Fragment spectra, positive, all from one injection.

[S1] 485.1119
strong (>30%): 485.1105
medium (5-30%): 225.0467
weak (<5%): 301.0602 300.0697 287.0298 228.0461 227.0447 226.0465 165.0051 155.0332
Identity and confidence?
Ion formula C23H21F3N2NaO3S+; adduct and structure open. Another ion of the same compound would help confirm this. Retention time: 7.1 min.
Peak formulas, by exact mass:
  300.0697 C16H14NO3S+
  485.1105 precursor

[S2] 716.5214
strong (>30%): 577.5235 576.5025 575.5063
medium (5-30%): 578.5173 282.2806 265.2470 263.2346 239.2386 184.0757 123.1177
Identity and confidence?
Ion formula C39H75NO8P+; adduct and structure open. Class: Glycerophospholipids. Retention time: 8.1 min.
Peak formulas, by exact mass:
  123.1177 C9H15+
  184.0757 C12H10NO+
  239.2386 C16H31O+
  282.2806 C18H36NO+
  575.5063 C37H67O4+
  576.5025 C36H66NO4+
  578.5173 C36H68NO4+

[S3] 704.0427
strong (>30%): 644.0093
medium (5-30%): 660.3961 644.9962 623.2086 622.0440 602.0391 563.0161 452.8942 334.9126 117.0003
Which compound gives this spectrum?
Formula C19H21ClF3N3O20 ([M+H]+), rings plus double bonds: 9. No structure assigned. Retention time: 3.2 min.
Peak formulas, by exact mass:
  117.0003 CH3F2O4+
  334.9126 C2H4ClO17+
  644.9962 C18H17ClF3O20+

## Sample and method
Acquired on: maXis
Study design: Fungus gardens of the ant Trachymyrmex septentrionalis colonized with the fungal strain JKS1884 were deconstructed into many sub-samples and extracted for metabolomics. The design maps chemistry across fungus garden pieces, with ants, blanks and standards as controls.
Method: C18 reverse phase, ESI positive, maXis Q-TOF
Run type: blank
Study: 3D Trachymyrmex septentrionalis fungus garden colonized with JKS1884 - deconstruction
